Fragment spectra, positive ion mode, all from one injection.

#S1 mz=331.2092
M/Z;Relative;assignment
60.0446;5.4;C2H6NO+
60.0558;15.7;
68.0498;16.5;C4H6N+
69.0338;28.7;C4H5O+
70.0654;72.4;C4H8N+
71.0494;8.7;C4H7O+
72.0811;100.0;C4H10N+
81.0339;45.6;C5H5O+
81.0447;7.1;C4H5N2+
84.0448;4.1;C4H6NO+
84.0813;3.8;
85.0649;4.8;C5H9O+
85.0763;8.4;C4H9N2+
86.0604;57.3;C4H8NO+
98.0605;8.2;C5H8NO+
99.0446;15.0;C5H7O2+
112.0875;11.2;C5H10N3+
113.0716;16.6;C5H9N2O+
114.0557;21.5;C5H8NO2+
115.0873;20.1;C5H11N2O+
116.0711;20.2;C5H10NO2+
122.0720;46.4;C6H8N3+
125.0719;4.2;
129.1031;69.0;C6H13N2O+
130.0985;6.7;
131.0827;11.2;
137.0721;5.1;
139.0989;22.6;
157.0978;4.9;C7H13N2O2+
158.0935;23.6;
169.0364;6.9;
175.1204;47.7;
197.0321;82.9;
252.0939;5.7;
313.0797;4.7;
331.2123;12.7;precursor
Annotation: Ion C13H27N6O4+, likely [M+H]+ of C13H26N6O4; structure open. Retention time: 63 s.

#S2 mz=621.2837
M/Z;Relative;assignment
86.0597;42.4;C4H8NO+
89.1069;67.9;C4H13N2+
105.0659;5.5;C3H9N2O2+
113.0706;22.9;C5H9N2O+
114.0546;10.6;C5H8NO2+
117.1017;6.7;C5H13N2O+
131.0811;13.1;C5H11N2O2+
137.0707;7.7;C7H9N2O+
155.0812;6.4;C7H11N2O2+
159.0761;6.3;C6H11N2O3+
167.1172;8.4;C9H15N2O+
184.1442;27.3;C9H18N3O+
199.0710;21.6;C8H11N2O4+
200.1021;8.1;C8H14N3O3+
200.1391;6.9;C9H18N3O2+
209.0555;16.0;C9H9N2O4+
218.1137;11.9;
227.0660;34.5;C9H11N2O5+
229.1661;10.0;C10H21N4O2+
246.1087;12.7;
247.1765;49.1;C10H23N4O3+
268.0931;7.5;
278.0772;12.3;C12H12N3O5+
295.1043;8.0;
296.0881;27.5;
313.1148;13.1;
314.0980;7.2;C12H16N3O7+
316.1978;5.7;C13H26N5O4+
331.1246;20.1;C12H19N4O7+
334.2083;39.6;C13H28N5O5+
444.1731;9.7;C17H26N5O9+
454.1571;14.0;
472.1671;20.7;C18H26N5O10+
560.2676;30.3;C22H38N7O10+ (loss of CH3NO2)
588.2642;10.9;
621.2834;100.0;precursor
Annotation: Ion C23H41N8O12+, likely [M+H]+ of C23H40N8O12; structure open. Retention time: 66 s.

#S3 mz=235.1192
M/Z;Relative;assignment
70.0651;39.9;C4H8N+
81.0447;2.1;C4H5N2+
82.0525;12.2;
83.0604;4.3;C4H7N2+
93.0448;2.3;C5H5N2+
110.0713;100.0;C5H8N3+
121.0398;2.0;C6H5N2O+
162.1030;10.3;C9H12N3+ (loss of C2H3NO2)
166.0616;2.9;C7H8N3O2+ (loss of C4H7N)
207.1247;3.6;C10H15N4O+ (loss of CO)
235.1200;25.4;precursor
Annotation: Cyclo(his-pro), C11H14N4O2, [M+H]+, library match (level 2). SMILES O=C1NC(Cc2cnc[nH]2)C(=O)N2CCCC12 Isomers are not excluded. Class: Organic acids and derivatives > Carboxylic acids and derivatives. Retention time: 66 s.

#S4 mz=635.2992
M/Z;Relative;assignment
84.0806;19.1;C5H10N+
86.0599;31.9;C4H8NO+
89.1072;36.9;C4H13N2+
98.0599;23.1;C5H8NO+
113.0709;17.6;C5H9N2O+
114.0552;5.4;C5H8NO2+
115.0869;6.5;C5H11N2O+
117.1021;7.5;C5H13N2O+
131.0814;8.1;C5H11N2O2+
143.0816;20.9;C6H11N2O2+
153.0670;4.8;
159.0768;5.5;C6H11N2O3+
166.9329;5.1;
167.1177;5.3;C9H15N2O+
171.0766;25.3;C7H11N2O3+
191.0668;7.9;
200.1408;6.7;
212.1394;6.7;C10H18N3O2+
218.1117;7.4;
246.1096;7.6;C10H12N7O+
247.1775;28.5;
274.1037;5.5;
284.0881;9.9;
302.0999;9.8;C12H12N7O3+
334.2097;31.1;
343.1271;7.4;C16H17N5O4+•
359.1219;6.5;C15H21NO9+•
377.1272;6.2;
388.1484;5.9;C16H24N2O9+•
608.5214;5.6;
635.3021;100.0;precursor
Annotation: Ion C24H43N8O12+, likely [M+H]+ of C24H42N8O12; structure open. Retention time: 67 s.
Possible structures for C24H42N8O12 [M+H]+ (probability): NCCCCNC(=O)C(CCCN(O)C=O)NC(=O)C(CO)NC(=O)C(NC(=O)C(CCCNC=O)NC=O)C(O)C(=O)O (in silico) (0.16); other (0.84)

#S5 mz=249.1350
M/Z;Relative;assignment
60.0444;3.5;C2H6NO+
70.0651;7.0;C4H8N+
72.0807;6.5;C4H10N+
81.0447;12.4;C4H5N2+
83.0490;2.5;
84.0808;2.6;C5H10N+
85.0648;3.0;C5H9O+
86.0600;3.6;C4H8NO+
96.0555;3.9;C4H6N3+
109.0760;2.6;C6H9N2+
110.0711;2.3;C5H8N3+
122.0712;7.7;C6H8N3+
123.0790;8.1;C6H9N3+•
133.0760;3.1;
134.0712;7.0;C7H8N3+
137.0822;7.3;C6H9N4+
145.0759;2.8;C9H9N2+
148.0869;7.3;C8H10N3+
149.0947;4.3;
150.1025;4.0;C8H12N3+ (loss of C4H5NO2)
160.0869;3.7;C9H10N3+ (loss of C3H7NO2)
162.1026;3.5;C9H12N3+ (loss of C3H5NO2)
171.0791;4.0;
173.0950;2.1;
174.1026;30.2;C10H12N3+ (loss of C2H5NO2)
176.0818;10.0;C9H10N3O+ (loss of C3H7NO)
178.0975;9.1;C9H12N3O+ (loss of C3H5NO)
186.1025;7.3;C11H12N3+ (loss of CH5NO2)
189.1135;5.8;C10H13N4+ (loss of C2H4O2)
190.1212;7.0;C10H14N4+•
191.1292;2.8;C10H15N4+ (loss of C2H2O2)
203.1290;5.6;C11H15N4+ (loss of CH2O2)
204.1132;6.1;C11H14N3O+ (loss of CH3NO)
219.1241;50.8;C11H15N4O+ (loss of CH2O)
231.1241;3.6;C12H15N4O+ (loss of H2O)
249.1345;100.0;precursor
Annotation: Best ion formula, uncertain: C12H17N4O2+. Retention time: 69 s.

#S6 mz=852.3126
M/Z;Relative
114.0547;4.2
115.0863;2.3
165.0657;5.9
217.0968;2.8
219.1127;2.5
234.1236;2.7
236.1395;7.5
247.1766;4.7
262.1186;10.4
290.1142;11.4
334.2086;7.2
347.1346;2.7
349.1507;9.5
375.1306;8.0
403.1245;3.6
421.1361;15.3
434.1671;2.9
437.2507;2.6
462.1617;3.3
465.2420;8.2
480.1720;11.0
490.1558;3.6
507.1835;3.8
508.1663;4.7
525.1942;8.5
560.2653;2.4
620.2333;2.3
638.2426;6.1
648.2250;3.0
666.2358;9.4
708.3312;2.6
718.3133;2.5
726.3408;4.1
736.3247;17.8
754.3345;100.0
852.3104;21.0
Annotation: Unassigned. Retention time: 74 s.

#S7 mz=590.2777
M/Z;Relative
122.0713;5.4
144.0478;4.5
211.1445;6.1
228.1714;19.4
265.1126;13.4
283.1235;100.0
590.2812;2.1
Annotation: No annotation. Retention time: 76 s.

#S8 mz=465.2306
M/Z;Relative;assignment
68.0492;7.6;C4H6N+
70.0649;6.3;C4H8N+
72.0805;100.0;C4H10N+
86.0598;23.9;C4H8NO+
89.1071;41.2;C4H13N2+
113.0707;20.7;C5H9N2O+
114.0547;4.9;C5H8NO2+
117.1019;2.1;
131.0813;10.0;C5H11N2O2+
146.0445;3.0;
159.0763;3.2;
173.0556;8.3;C6H9N2O4+
181.0971;4.0;C9H13N2O2+
191.0662;13.2;C6H11N2O5+
199.1078;3.1;
200.1030;2.3;
200.1392;4.4;C9H18N3O2+
201.0505;8.1;C7H9N2O5+
212.1393;2.9;
218.0773;3.0;
218.1139;2.3;
219.0613;6.1;
229.1661;5.0;C10H21N4O2+
236.0879;2.9;
245.0956;2.3;
246.1087;2.2;
247.1767;18.4;C10H23N4O3+
263.1063;4.4;
297.1174;2.9;
334.2088;12.9;C13H28N5O5+
359.1207;4.4;
394.1705;8.3;
465.2271;27.4;precursor
Annotation: Ion C17H33N6O9+, likely [M+H]+ of C17H32N6O9; structure open. Class: Carboxylic acids and derivatives. Retention time: 79 s.
Possible structures for C17H32N6O9 [M+H]+ (probability): NCCCCNC(=O)C(CCCN(O)C=O)NC(=O)C(CO)NC(=O)C(N)C(O)C(=O)O (in silico) (0.17); other (0.83)

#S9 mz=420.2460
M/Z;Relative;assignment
70.0649;15.2;C4H8N+
72.0805;97.4;C4H10N+
84.0440;2.0;
84.0806;2.7;
86.0598;2.9;
86.0961;100.0;C5H12N+
89.1070;31.2;C4H13N2+
98.0596;2.2;
122.0715;2.8;
127.0867;2.4;
129.1022;2.2;
146.0446;2.7;
170.0269;3.3;
172.0713;2.3;
173.0558;5.7;C6H9N2O4+
173.1289;4.6;C8H17N2O2+
184.1810;2.7;
185.1649;11.5;C10H21N2O+
191.0663;10.4;C6H11N2O5+
202.1914;36.6;C10H24N3O+
219.0618;5.2;C7H11N2O6+
289.2242;12.2;
420.2470;18.8;precursor
Annotation: Ion C17H34N5O7+, likely [M+H]+ of C17H33N5O7; structure open. Class: Carboxylic acids and derivatives. Retention time: 80 s.

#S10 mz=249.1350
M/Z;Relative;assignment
70.0651;1.7;
81.0447;10.3;C4H5N2+
82.0650;2.1;
83.0491;2.5;
84.0807;1.8;
85.0648;3.3;C5H9O+
96.0555;3.4;C4H6N3+
109.0760;2.3;C6H9N2+
121.0760;1.8;
122.0713;6.1;C6H8N3+
123.0790;7.2;C6H9N3+•
133.0761;3.3;
134.0713;6.9;C7H8N3+
137.0822;7.4;C6H9N4+
145.0760;2.9;C9H9N2+
148.0869;7.1;C8H10N3+
149.0948;4.1;
150.1026;3.6;C8H12N3+ (loss of C4H5NO2)
160.0870;3.9;C9H10N3+ (loss of C3H7NO2)
162.1026;3.6;C9H12N3+ (loss of C3H5NO2)
171.0792;4.3;
173.0950;2.2;
174.1027;32.0;C10H12N3+ (loss of C2H5NO2)
175.0980;2.0;
176.0819;11.0;C9H10N3O+ (loss of C3H7NO)
176.1054;2.2;
178.0977;9.0;C9H12N3O+ (loss of C3H5NO)
186.1027;6.3;C11H12N3+ (loss of CH5NO2)
189.1137;5.9;C10H13N4+ (loss of C2H4O2)
190.1214;6.8;C10H14N4+•
191.1293;2.8;C10H15N4+ (loss of C2H2O2)
203.1292;4.7;C11H15N4+ (loss of CH2O2)
204.1133;5.5;C11H14N3O+ (loss of CH3NO)
219.1243;54.4;C11H15N4O+ (loss of CH2O)
231.1244;3.5;C12H15N4O+ (loss of H2O)
249.1347;100.0;precursor
Annotation: Best ion formula, uncertain: C12H17N4O2+. Retention time: 81 s.

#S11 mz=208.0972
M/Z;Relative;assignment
67.0541;2.1;
70.0649;4.6;C4H8N+
84.0806;2.0;
94.0649;7.5;C6H8N+
110.0964;2.1;
120.0809;2.5;
122.0599;9.4;C7H8NO+ (loss of C4H6O2)
123.0677;12.9;C7H9NO+•
136.0756;3.5;
137.0835;20.5;C8H11NO+•
138.0552;2.2;
138.0914;5.6;C8H12NO+ (loss of C3H2O2)
147.0679;11.4;C9H9NO+•
148.0757;27.0;C9H10NO+ (loss of C2H4O2)
150.0550;32.5;C8H8NO2+ (loss of C3H6O)
162.0915;10.5;C10H12NO+ (loss of CH2O2)
164.0710;2.5;
166.0864;100.0;C9H12NO2+ (loss of C2H2O)
175.0633;2.1;
190.0864;9.5;C11H12NO2+ (loss of H2O)
208.0973;27.3;precursor
Annotation: Composition C11H14NO3+; not identified further. Retention time: 81 s.

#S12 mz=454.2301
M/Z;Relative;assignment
68.0493;4.9;C4H6N+
70.0650;84.4;C4H8N+
72.0807;10.1;C4H10N+
84.0808;2.6;
86.0598;11.0;C4H8NO+
86.0971;2.8;
88.0752;2.3;
110.0709;4.4;C5H8N3+
114.0548;13.0;C5H8NO2+
115.0862;3.4;
122.0711;5.6;C6H8N3+
127.0865;16.3;C6H11N2O+
128.0709;2.8;
129.1009;2.6;
142.0496;7.6;C6H8NO3+
143.0820;4.9;C6H11N2O2+
155.0814;10.5;C7H11N2O2+
171.0762;11.3;C7H11N2O3+
187.1077;100.0;C8H15N2O3+
211.1087;4.2;
221.1036;6.9;C10H13N4O2+
222.1063;7.0;
242.1309;2.7;
244.1289;19.1;C10H18N3O4+
249.0983;9.2;C11H13N4O3+
250.1015;14.2;
268.1304;6.8;
326.3992;2.6;
327.0967;3.6;
357.1765;23.9;C15H25N4O6+ (loss of C5H7NO)
454.2279;21.1;precursor
Annotation: Ion C20H32N5O7+, likely [M+H]+ of C20H31N5O7; structure open. Class: Polypeptides. Retention time: 85 s.
Possible structures for C20H31N5O7 [M+H]+ (probability): CC(NC(=O)C1CCCN1C(=O)CNC(=O)C1CC(O)CN1C(=O)C1CCCN1)C(=O)O (in silico) (0.15); other (0.85)

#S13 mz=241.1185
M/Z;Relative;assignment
124.0755;4.2;C7H10NO+
134.0598;47.7;C8H8NO+
140.0704;11.6;C7H10NO2+
151.0864;4.7;C8H11N2O+ (loss of C3H6O3)
152.0703;100.0;C8H10NO2+ (loss of C3H7NO2)
169.0970;2.2;
241.1181;8.6;precursor
Annotation: Ion C11H17N2O4+, likely [M+H]+ of C11H16N2O4; structure open. Retention time: 86 s.
Possible structures for C11H16N2O4 [M+H]+ (probability): Cc1ncc(CO)c(CNC(C)C(=O)O)c1O (0.42); Cc1ncc(CO)c(CNC(=O)C(C)O)c1O (in silico) (0.04); other (0.54)

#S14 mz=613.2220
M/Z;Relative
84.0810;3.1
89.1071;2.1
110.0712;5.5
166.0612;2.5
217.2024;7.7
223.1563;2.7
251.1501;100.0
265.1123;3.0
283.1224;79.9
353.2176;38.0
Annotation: No confident match or formula. Retention time: 87 s.

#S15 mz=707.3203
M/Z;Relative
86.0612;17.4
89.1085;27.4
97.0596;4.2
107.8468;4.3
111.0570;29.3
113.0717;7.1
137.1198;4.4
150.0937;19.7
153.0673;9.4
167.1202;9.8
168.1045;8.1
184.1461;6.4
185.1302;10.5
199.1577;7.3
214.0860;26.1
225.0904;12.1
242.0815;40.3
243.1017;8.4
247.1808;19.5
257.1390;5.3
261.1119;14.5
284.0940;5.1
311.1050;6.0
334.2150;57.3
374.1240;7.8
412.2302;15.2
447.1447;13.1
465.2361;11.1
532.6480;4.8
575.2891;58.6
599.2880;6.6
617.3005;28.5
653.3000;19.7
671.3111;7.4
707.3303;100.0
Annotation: No confident match or formula. Retention time: 89 s.

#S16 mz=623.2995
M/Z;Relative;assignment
86.0600;68.7;C4H8NO+
87.0634;13.1;
89.1073;100.0;C4H13N2+
90.1106;16.3;
113.0709;46.8;C5H9N2O+
114.0550;27.8;C5H8NO2+
131.0816;91.6;C5H11N2O2+
132.0849;25.6;
159.0766;70.5;C6H11N2O3+
160.0795;20.3;
173.0558;14.2;C6H9N2O4+
191.0665;32.4;
192.0702;11.0;
201.0505;15.7;C7H9N2O5+
219.0611;17.9;C7H11N2O6+
236.0886;17.2;C8H10N7O2+
247.1769;58.3;C10H23N4O3+
248.1803;39.7;
272.0888;34.6;C11H10N7O2+
273.0918;32.1;C7H17N2O9+
283.1230;35.5;
284.1257;37.4;C13H14N7O+
332.0139;19.3;
333.0204;17.8;
334.2090;39.6;C13H28N5O5+
335.2116;47.2;
359.1204;15.9;
360.1229;22.0;
374.0236;20.0;
377.1331;14.3;
378.1354;16.3;
386.0244;15.4;
446.0442;14.8;
465.2315;27.5;
466.2340;81.3;
476.2182;17.8;
Annotation: Ion C23H43N8O12+, likely [M+H]+ of C23H42N8O12; structure open. Class: Carboxylic acids and derivatives. Retention time: 90 s.

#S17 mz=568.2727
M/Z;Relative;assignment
86.0596;10.9;C4H8NO+
110.0715;2.4;
127.0863;100.0;C6H11N2O+
139.0859;2.7;
141.1021;5.5;C7H13N2O+
143.0813;3.3;
155.0812;31.8;C7H11N2O2+
169.0973;9.4;C8H13N2O2+
171.0764;9.6;C7H11N2O3+
187.1070;2.1;
211.1072;3.1;
226.1187;3.6;
228.0986;4.3;
244.1291;50.8;C10H18N3O4+
250.1191;11.5;C12H16N3O3+
268.1295;16.9;
301.1513;3.3;
311.1718;4.3;C14H23N4O4+
325.1505;12.4;C14H21N4O5+
339.1664;8.6;C15H23N4O5+
396.1942;2.2;
414.1992;33.0;
422.2030;2.2;
493.2419;7.1;
511.2527;3.5;
568.2740;19.6;precursor
Annotation: Ion C24H38N7O9+, likely [M+H]+ of C24H37N7O9; structure open. Class: Polypeptides. Retention time: 91 s.

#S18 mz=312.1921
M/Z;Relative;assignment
60.0444;3.3;
68.0495;7.1;C4H6N+
69.0335;3.0;
70.0651;100.0;C4H8N+
72.0808;45.3;C4H10N+
86.0601;42.0;
89.1073;5.4;
98.0601;5.4;C5H8NO+
113.0710;7.0;
114.0550;16.1;
116.0707;14.8;C5H10NO2+
131.0816;21.2;
159.0766;2.3;
169.1338;12.3;C9H17N2O+
197.1288;5.8;
213.1237;34.2;C10H17N2O3+ (loss of C5H9NO)
Annotation: [M+H]+ of C15H25N3O4. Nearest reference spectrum Val-pro-pro, CC(C)C(N)C(=O)N1CCCC1C(=O)N1CCCC1C(=O)O; the fit is partial, so an isomer is as likely. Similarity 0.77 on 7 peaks. Retention time: 95 s.

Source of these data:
Species: Burkholderia
Instrument: Orbitrap ID-X
Preparation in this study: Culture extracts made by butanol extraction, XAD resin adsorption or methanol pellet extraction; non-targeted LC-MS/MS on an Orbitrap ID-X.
Run details: extract: XAD resin; medium: M9; method: Orbitrap ID-X LC-MS/MS
Project: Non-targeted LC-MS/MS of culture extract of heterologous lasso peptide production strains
